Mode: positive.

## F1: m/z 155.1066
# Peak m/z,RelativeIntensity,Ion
55.0549,15,C4H7+ (C5H8O2 lost)
59.0498,8,C3H7O+ (C6H8O lost)
67.0548,49,C5H7+ (C4H8O2 lost)
69.0705,31,C5H9+ (C4H6O2 lost)
71.0498,9,C4H7O+ (C5H8O lost)
72.9377,7,
81.0704,12,C6H9+ (C3H6O2 lost)
90.9482,3,
95.0495,7,C6H7O+ (C3H8O lost)
95.0859,3,
99.0445,5,C5H7O2+ (C4H8 lost)
101.0600,6,C5H9O2+ (C4H6 lost)
109.1014,100,C8H13+ (CH2O2 lost)
113.0598,3,
113.9639,9,
131.9743,6,
137.0961,7,C9H13O+ (H2O lost)
155.1066,27,C9H15O2+ (precursor)
Best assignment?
Ion formula C9H15O2+; adduct and structure open. It comes off at 9.9 min.

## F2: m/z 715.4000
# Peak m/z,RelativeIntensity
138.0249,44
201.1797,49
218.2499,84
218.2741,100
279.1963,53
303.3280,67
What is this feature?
Unknown. It comes off at 10.1 min.

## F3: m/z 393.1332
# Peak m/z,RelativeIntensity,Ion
66.0365,6,
139.0752,22,C8H11O2+
147.0794,7,
153.0692,6,C12H9+
167.0701,27,C9H11O3+
179.0703,24,C10H11O3+
189.0905,23,C12H13O2+
191.0702,18,C11H11O3+
192.0781,91,C11H12O3+•
193.0865,9,C11H13O3+
195.0803,8,C14H11O+ (C9H10O5 lost)
198.0671,7,
203.0699,49,C12H11O3+ (C11H10O3 lost)
213.0909,100,C14H13O2+ (C9H8O4 lost)
234.9728,12,
241.0851,12,
280.7833,7,
367.1530,9,
Annotation?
Ion formula C23H21O6+; adduct and structure open. It comes off at 9.9 min.
Possible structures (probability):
CC1(C)C=Cc2c(ccc3c2OC2COc4cc5c(cc4C2C3=O)OCCO5)O1 as [M+H]+ (0.32)
alpha-Toxicarol, COc1cc2c(cc1OC)C1C(=O)c3c(O)cc4c(c3OC1CO2)C=CC(C)(C)O4 as [M+H-H2O]+ (0.05)
Amorphigenin, C=C(CO)C1Cc2c(ccc3c2OC2COc4cc(OC)c(OC)cc4C2C3=O)O1 as [M+H-H2O]+ (0.03)
none of these (0.60)

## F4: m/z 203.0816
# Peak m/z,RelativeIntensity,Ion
159.1168,2,
171.0554,100,C10H7N2O+ (CH4O lost)
185.1324,4,
203.0820,52,C11H11N2O2+ (precursor)
Best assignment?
Ion formula C11H11N2O2+; adduct and structure open. It comes off at 8.6 min.

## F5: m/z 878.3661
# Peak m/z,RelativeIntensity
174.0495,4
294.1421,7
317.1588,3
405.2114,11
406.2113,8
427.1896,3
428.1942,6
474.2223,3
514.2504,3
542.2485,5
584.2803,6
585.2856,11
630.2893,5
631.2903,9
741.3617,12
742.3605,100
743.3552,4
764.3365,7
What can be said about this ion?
Unknown. It comes off at 9.6 min.

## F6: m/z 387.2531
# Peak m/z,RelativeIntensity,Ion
81.0702,10,C6H9+
93.0704,10,C7H9+
95.0856,8,C7H11+
105.0705,8,C8H9+
107.0860,19,C8H11+
109.1012,6,C8H13+
119.0860,11,C9H11+
121.1012,13,C9H13+
133.1013,9,C10H13+
135.1167,6,C10H15+
145.1012,9,C11H13+
147.1174,12,C11H15+
149.1326,7,C11H17+
161.1324,12,C12H17+
255.2104,23,C19H27+ (C5H8O4 lost)
351.2317,31,C24H31O2+ (2 H2O lost)
369.2435,21,C24H33O3+ (H2O lost)
387.2522,100,C24H35O4+ (precursor)
Identity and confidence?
Tentative: Bufalin (C24H34O4, [M+H]+), OC12CCC(c3ccc(=O)oc3)C1(C)CCC1C2CCC2CC(O)CCC21C, or a close isomer. Compound class: Lipids and lipid-like molecules > Steroids and steroid derivatives. It comes off at 8.1 min.

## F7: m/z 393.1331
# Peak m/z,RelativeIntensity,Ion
95.0497,2,
187.0754,2,
191.0702,15,C11H11O3+
218.2556,2,
257.0804,3,
333.1118,6,C21H17O4+ (C2H4O2 lost)
335.0913,7,C20H15O5+ (C3H6O lost)
347.0872,5,
347.1338,3,
349.1073,2,
350.1167,3,
361.1063,4,
362.1141,4,
363.0828,3,
365.1383,100,C22H21O5+ (CO lost)
378.1098,3,
393.1331,23,C23H21O6+ (precursor)
Identity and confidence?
Ion formula C23H21O6+; adduct and structure open. It comes off at 9.3 min.

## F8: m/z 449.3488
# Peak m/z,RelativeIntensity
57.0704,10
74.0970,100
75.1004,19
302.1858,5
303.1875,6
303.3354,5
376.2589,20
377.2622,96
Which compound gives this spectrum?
Not annotated. It comes off at 9.0 min.

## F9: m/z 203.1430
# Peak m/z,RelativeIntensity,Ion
69.0705,57,C5H9+ (C9H10O lost)
95.0496,33,C6H7O+ (C8H12 lost)
95.0859,16,C7H11+ (C7H8O lost)
97.0652,20,C6H9O+ (C8H10 lost)
105.0702,25,C8H9+ (C6H10O lost)
107.0857,20,C8H11+ (C6H8O lost)
119.0857,33,C9H11+ (C5H8O lost)
131.0857,17,C10H11+ (C4H8O lost)
133.1012,18,C10H13+ (C4H6O lost)
143.0855,27,C11H11+ (C3H8O lost)
145.1012,32,C11H13+ (C3H6O lost)
157.1012,50,C12H13+ (C2H6O lost)
159.1169,42,C12H15+ (C2H4O lost)
161.0962,16,C11H13O+ (C3H6 lost)
170.1089,21,C13H14+•
171.0551,33,
185.1324,33,C14H17+ (H2O lost)
203.1430,100,C14H19O+ (precursor)
Best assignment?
Ion formula C14H19O+; adduct and structure open. It comes off at 9.6 min.

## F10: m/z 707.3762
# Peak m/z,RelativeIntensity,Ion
58.0658,14,C3H8N+
70.0657,40,C4H8N+
86.0605,33,C4H8NO+
95.0859,18,C7H11+
114.0552,83,C5H8NO2+
116.0708,23,C5H10NO2+
123.0805,100,C8H11O+
167.0812,10,C8H11N2O2+
183.1126,22,C9H15N2O2+
234.1240,10,C12H16N3O2+
242.1536,24,C16H20NO+
252.1341,48,C12H18N3O3+
270.1472,30,
280.1288,19,C13H18N3O4+
369.2131,15,C17H29N4O5+
408.2276,19,
420.2237,19,C20H30N5O5+
438.2347,13,C20H32N5O6+
Annotation?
Likely formula C37H50N6O8 ([M+H]+, ion C37H51N6O8+). Likely class: Peptidomimetics. It comes off at 9.5 min.
Possible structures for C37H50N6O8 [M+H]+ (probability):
CCCC=CC=CC(=O)NC(Cc1ccccc1)C(=O)NC1COC(=O)C2CCCN2C(=O)C(C)NC(=O)C(C)N(C)C(=O)C2CCCN2C1=O (in silico) (0.19)
none of these (0.81)

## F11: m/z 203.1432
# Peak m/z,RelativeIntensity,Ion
69.0705,49,C5H9+ (C9H10O lost)
95.0496,29,C6H7O+ (C8H12 lost)
95.0858,17,C7H11+ (C7H8O lost)
97.0653,18,C6H9O+ (C8H10 lost)
105.0702,26,C8H9+ (C6H10O lost)
107.0860,17,C8H11+ (C6H8O lost)
119.0858,33,C9H11+ (C5H8O lost)
131.0854,16,C10H11+ (C4H8O lost)
133.1013,18,C10H13+ (C4H6O lost)
143.0853,27,C11H11+ (C3H8O lost)
145.1012,26,C11H13+ (C3H6O lost)
157.1011,48,C12H13+ (C2H6O lost)
159.1169,37,C12H15+ (C2H4O lost)
161.0962,15,C11H13O+ (C3H6 lost)
170.1090,21,C13H14+•
171.0553,39,
185.1326,31,C14H17+ (H2O lost)
203.1431,100,C14H19O+ (precursor)
Identity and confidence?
Ion formula C14H19O+; adduct and structure open. It comes off at 9.7 min.

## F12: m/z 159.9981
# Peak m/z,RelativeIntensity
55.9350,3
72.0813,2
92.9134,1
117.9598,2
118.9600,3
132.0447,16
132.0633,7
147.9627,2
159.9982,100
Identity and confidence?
No annotation. It comes off at 9.5 min.

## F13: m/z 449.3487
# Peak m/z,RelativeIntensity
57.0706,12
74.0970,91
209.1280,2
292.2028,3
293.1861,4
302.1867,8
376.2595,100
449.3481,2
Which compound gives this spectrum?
No annotation. It comes off at 9.0 min.

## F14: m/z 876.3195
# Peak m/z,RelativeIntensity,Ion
93.0701,4,C7H9+
105.0338,45,C7H5O+
105.0699,6,C8H9+
106.0373,8,
133.0643,5,C9H9O+
133.1014,5,C10H13+
144.0419,12,
149.0954,4,
290.0779,5,
308.0891,100,C16H15NNaO4+
309.0923,55,C22H13O2+
409.1602,5,C31H21O+
469.1850,7,
470.1847,6,
531.1988,16,C29H32NaO8+
532.2012,26,C21H35NNaO13+
591.2181,6,
592.2248,10,
Annotation?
C47H51NO14, [M+Na]+: Paclitaxel or an isomer (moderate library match). OC1CC2OCC2(OC(C)=O)C2C(OC(=O)c3ccccc3)C3(O)CC(OC(=O)C(O)C(N=C(O)c4ccccc4)c4ccccc4)C(C)=C(C(OC(C)=O)C(=O)C12C)C3(C)C The isomer Taxol (CC(=O)OC1=C2C(C)C(OC(=O)C(O)C(NC(=O)c3ccccc3)c3ccccc3)CC(O)(C(OC(=O)c3ccccc3)C3C4(OC(C)=O)COC4CC(O)C3(C)C1=O)C2(C)C) fits about as well. It comes off at 9.4 min.

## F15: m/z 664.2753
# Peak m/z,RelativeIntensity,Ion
93.0703,24,C7H9+
95.0497,20,C6H7O+
95.0860,80,C7H11+
105.0703,15,C8H9+
107.0859,50,C8H11+
109.0651,32,C7H9O+
109.1014,17,C8H13+
111.0808,20,C7H11O+
119.0858,14,C9H11+
121.0650,15,C8H9O+
123.0807,70,C8H11O+
135.0806,19,C9H11O+
145.1012,18,C11H13+
151.0754,100,C9H11O2+
161.0960,18,C11H13O+
163.1118,34,C11H15O+
179.1067,25,C11H15O2+
272.0553,40,C14H10NO5+
Annotation?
Ion formula C36H42NO11+; adduct and structure open. It comes off at 10.0 min.

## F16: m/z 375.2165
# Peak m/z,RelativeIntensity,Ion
67.0548,28,C5H7+
83.0496,8,C5H7O+
95.0496,100,C6H7O+
95.0855,4,
113.0961,3,
119.0857,4,
121.1012,3,
133.1012,4,
135.1170,3,
173.1324,7,C13H17+
175.1479,7,C13H19+
177.1266,5,C12H17O+ (C10H14O4 lost)
191.1430,17,C13H19O+ (C9H12O4 lost)
193.1582,3,
201.1071,3,
201.1274,57,C14H17O+ (C8H14O4 lost)
315.1951,4,
375.2144,6,C22H31O5+ (precursor)
What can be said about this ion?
Ion formula C22H31O5+; adduct and structure open. Likely class: Prenol lipids. It comes off at 9.3 min.

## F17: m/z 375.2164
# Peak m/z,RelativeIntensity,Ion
67.0549,38,C5H7+
83.0497,9,C5H7O+
95.0496,100,C6H7O+
95.0859,3,
119.0857,5,C9H11+
121.1014,4,
133.1012,5,C10H13+
135.0805,3,
173.1325,10,C13H17+
175.1482,6,C13H19+
177.1274,7,C12H17O+ (C10H14O4 lost)
191.1430,22,C13H19O+ (C9H12O4 lost)
193.1587,4,
201.1273,63,C14H17O+ (C8H14O4 lost)
219.1378,3,
241.1951,4,
315.1953,3,
375.2158,6,C22H31O5+ (precursor)
Which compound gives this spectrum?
Ion formula C22H31O5+; adduct and structure open. Likely class: Prenol lipids. It comes off at 9.2 min.

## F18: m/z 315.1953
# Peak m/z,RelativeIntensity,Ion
55.0549,15,C4H7+
67.0548,22,C5H7+
83.0496,100,C5H7O+
95.0495,59,C6H7O+
95.0859,21,C7H11+
109.1015,16,C8H13+
119.0857,30,C9H11+ (C11H16O3 lost)
121.1013,15,C9H13+ (C11H14O3 lost)
133.1012,27,C10H13+ (C10H14O3 lost)
173.1324,17,C13H17+ (C7H10O3 lost)
175.1480,24,C13H19+ (C7H8O3 lost)
191.1429,19,C13H19O+ (C7H8O2 lost)
201.1273,18,C14H17O+ (C6H10O2 lost)
203.1429,32,C14H19O+ (C6H8O2 lost)
213.1273,16,C15H17O+ (C5H10O2 lost)
269.1896,18,C19H25O+ (CH2O2 lost)
297.1847,21,C20H25O2+ (H2O lost)
315.1952,59,C20H27O3+ (precursor)
Identity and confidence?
Ion formula C20H27O3+; adduct and structure open. It comes off at 9.2 min.

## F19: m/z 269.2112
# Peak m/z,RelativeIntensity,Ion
55.0550,7,C4H7+
57.0706,8,C4H9+
67.0549,19,C5H7+
69.0705,20,C5H9+
71.0863,4,C5H11+ (C11H18O3 lost)
81.0704,25,C6H9+ (C10H20O3 lost)
83.0859,5,C6H11+ (C10H18O3 lost)
95.0861,14,C7H11+ (C9H18O3 lost)
109.1015,74,C8H13+ (C8H16O3 lost)
113.0602,7,C6H9O2+ (C10H20O lost)
123.1171,24,C9H15+ (C7H14O3 lost)
135.0030,8,
137.0968,6,C9H13O+ (C7H16O2 lost)
137.1327,11,C10H17+ (C6H12O3 lost)
155.1068,100,C9H15O2+ (C7H14O lost)
169.1220,19,C10H17O2+ (C6H12O lost)
183.1380,4,C11H19O2+ (C5H10O lost)
219.7517,9,
What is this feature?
Ion formula C16H29O3+; adduct and structure open. It comes off at 10.2 min.

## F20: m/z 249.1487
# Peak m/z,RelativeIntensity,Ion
93.0703,8,C7H9+ (C8H12O3 lost)
95.0861,12,C7H11+ (C8H10O3 lost)
107.0857,8,C8H11+ (C7H10O3 lost)
109.1015,9,C8H13+ (C7H8O3 lost)
113.0239,18,C5H5O3+ (C10H16 lost)
121.1017,19,C9H13+ (C6H8O3 lost)
133.1021,8,C10H13+ (C5H8O3 lost)
147.1170,16,C11H15+ (C4H6O3 lost)
179.0698,21,C10H11O3+ (C5H10 lost)
185.1318,10,C14H17+ (CH2O2 + H2O lost)
189.1271,9,C13H17O+ (C2H4O2 lost)
207.1377,41,C13H19O2+ (C2H2O lost)
217.8968,32,
231.1382,23,C15H19O2+ (H2O lost)
249.1488,100,C15H21O3+ (precursor)
Which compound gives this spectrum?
Ion formula C15H21O3+; adduct and structure open. It comes off at 8.2 min.

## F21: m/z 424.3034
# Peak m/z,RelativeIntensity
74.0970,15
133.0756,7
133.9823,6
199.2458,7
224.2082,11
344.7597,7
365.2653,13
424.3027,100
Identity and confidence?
No confident match or formula. It comes off at 8.3 min.

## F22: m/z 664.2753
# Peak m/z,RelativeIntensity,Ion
93.0706,21,C7H9+
95.0494,14,C6H7O+
95.0860,74,C7H11+
107.0858,43,C8H11+
109.0650,26,C7H9O+
109.1010,15,C8H13+
111.0806,20,C7H11O+
121.1015,11,C9H13+
123.0806,66,C8H11O+
135.0805,25,C9H11O+
145.1007,17,C11H13+
151.0754,100,C9H11O2+
153.0910,12,C9H13O2+
161.0961,16,C11H13O+
163.1119,34,C11H15O+
179.1070,24,C11H15O2+
191.1067,14,C12H15O2+
272.0555,31,C14H10NO5+
What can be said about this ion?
Ion formula C36H42NO11+; adduct and structure open. It comes off at 9.9 min.

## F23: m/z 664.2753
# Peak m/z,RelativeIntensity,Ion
93.0705,23,C7H9+
95.0494,20,C6H7O+
95.0859,73,C7H11+
107.0859,52,C8H11+
109.0654,30,C7H9O+
109.1013,17,C8H13+
111.0806,19,C7H11O+
119.0857,13,C9H11+
121.0652,19,C8H9O+
123.0807,74,C8H11O+
135.0810,20,C9H11O+
145.1013,18,C11H13+
151.0754,100,C9H11O2+
161.0960,17,C11H13O+
163.1116,30,C11H15O+
179.1065,24,C11H15O2+
218.2470,17,
272.0553,36,C14H10NO5+
What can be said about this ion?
Ion formula C36H42NO11+; adduct and structure open. It comes off at 10.1 min.

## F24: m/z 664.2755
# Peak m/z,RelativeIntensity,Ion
93.0702,19,C7H9+
95.0495,21,C6H7O+
95.0859,73,C7H11+
107.0860,45,C8H11+
109.0653,25,C7H9O+
109.1013,16,C8H13+
111.0806,16,C7H11O+
121.1010,12,C9H13+
123.0807,66,C8H11O+
135.0804,17,C9H11O+
145.1013,14,C11H13+
151.0755,100,C9H11O2+
161.0958,16,C11H13O+
163.1116,35,C11H15O+
179.1064,25,C11H15O2+
191.1073,13,C12H15O2+
272.0560,35,C14H10NO5+
303.3364,12,
Annotation?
Ion formula C36H42NO11+; adduct and structure open. It comes off at 9.8 min.

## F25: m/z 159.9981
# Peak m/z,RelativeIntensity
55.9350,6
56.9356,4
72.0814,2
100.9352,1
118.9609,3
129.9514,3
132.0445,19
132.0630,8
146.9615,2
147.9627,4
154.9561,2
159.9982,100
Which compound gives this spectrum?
Not annotated. It comes off at 9.2 min.

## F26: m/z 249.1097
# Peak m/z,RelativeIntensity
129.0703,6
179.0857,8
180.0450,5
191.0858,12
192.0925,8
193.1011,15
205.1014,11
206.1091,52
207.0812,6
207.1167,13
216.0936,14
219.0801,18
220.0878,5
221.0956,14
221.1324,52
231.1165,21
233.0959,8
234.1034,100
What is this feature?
No annotation. It comes off at 9.4 min.

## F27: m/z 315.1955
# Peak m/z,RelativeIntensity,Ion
93.0702,11,C7H9+
107.0857,18,C8H11+
109.1013,16,C8H13+
123.1171,13,C9H15+ (C11H12O3 lost)
147.1166,11,C11H15+ (C9H12O3 lost)
149.0962,30,C10H13O+ (C10H14O2 lost)
163.1117,26,C11H15O+ (C9H12O2 lost)
173.1324,27,C13H17+ (C7H10O3 lost)
175.1119,16,C12H15O+ (C8H12O2 lost)
189.1277,88,C13H17O+ (C7H10O2 lost)
197.1325,22,C15H17+ (C5H10O3 lost)
211.1481,18,C16H19+ (C4H8O3 lost)
215.1427,36,C15H19O+ (C5H8O2 lost)
243.2097,11,
253.1946,36,C19H25+ (CH2O3 lost)
261.1488,11,C16H21O3+ (C4H6 lost)
271.2051,100,C19H27O+ (CO2 lost)
299.2022,12,
Which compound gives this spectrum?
Ion formula C20H27O3+; adduct and structure open. It comes off at 9.9 min.
Possible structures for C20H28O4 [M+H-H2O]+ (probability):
CC(C)c1ccc2c(c1)C(OO)CC1C(C)(C(=O)O)CCCC21C (0.07)
C=CC1(C)CCC2=C(C(=O)CC3C(C)(C(=O)O)CCCC23C)C1O (0.05)
none of these (0.88)

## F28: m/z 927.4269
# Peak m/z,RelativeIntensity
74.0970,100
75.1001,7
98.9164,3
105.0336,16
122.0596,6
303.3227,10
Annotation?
Not annotated. It comes off at 9.4 min.

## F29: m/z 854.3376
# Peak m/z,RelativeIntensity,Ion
91.0548,9,C7H7+
93.0702,5,C7H9+
95.0493,6,C6H7O+
105.0339,100,C7H5O+
106.0373,30,
118.0654,10,C8H8N+
121.0649,6,C8H9O+
121.1018,4,
122.0599,31,C7H8NO+
123.0636,9,
133.0645,7,C9H9O+
133.1015,5,C10H13+
209.1338,4,
240.1016,10,C15H14NO2+
241.1046,6,
303.3208,7,
719.9924,4,
758.9607,4,
What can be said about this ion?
Paclitaxel, CC(=O)OC1C(=O)C2(C)C(O)CC3OCC3(OC(C)=O)C2C(OC(=O)c2ccccc2)C2(O)CC(OC(=O)C(O)C(NC(=O)c3ccccc3)c3ccccc3)C(C)=C1C2(C)C or a close isomer (C47H51NO14, [M+H]+). Likely class: Prenol lipids. It comes off at 9.4 min.
Possible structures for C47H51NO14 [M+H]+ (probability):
Paclitaxel, CC(=O)OC1C(=O)C2(C)C(O)CC3OCC3(OC(C)=O)C2C(OC(=O)c2ccccc2)C2(O)CC(OC(=O)C(O)C(NC(=O)c3ccccc3)c3ccccc3)C(C)=C1C2(C)C (0.17)
CC(=O)OC1C(=O)C2(C)C(O)CC3OCC3(OC(=O)c3ccccc3)C2C(OC(C)=O)C2(O)CC(OC(=O)C(O)C(NC(=O)c3ccccc3)c3ccccc3)C(C)=C1C2(C)C (0.05)
CC(=O)OC1C(=O)C2(C)C(O)CC(OC(C)=O)C3(CO3)C2C(OC(=O)c2ccccc2)C2(O)CC(OC(=O)C(O)C(NC(=O)c3ccccc3)c3ccccc3)C(C)=C1C2(C)C (0.05)
COC(=O)C12COC1CC(O)C1(C)C(=O)C(OC(C)=O)C3=C(C)C(OC(=O)C(O)C(NC(=O)c4ccccc4)c4ccccc4)CC(O)(C(OC(=O)c4ccccc4)C12)C3(C)C (0.04)
C=C(C)C12CC(OC(=O)C(O)C(NC(=O)c3ccccc3)c3ccccc3)C(C)=C1C(OC(C)=O)C(=O)C1(C)C(O)CC(O)C(O)(COC(C)=O)C1C2OC(=O)c1ccccc1 (0.04)
none of these (0.65)

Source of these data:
Instrument: Q Exactive HF
Preparation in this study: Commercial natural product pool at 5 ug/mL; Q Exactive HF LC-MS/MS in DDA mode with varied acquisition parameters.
Dose: 5 ug/mL
Material: commercial natural products pool
Method: DDA, isotope exclusion off
Title: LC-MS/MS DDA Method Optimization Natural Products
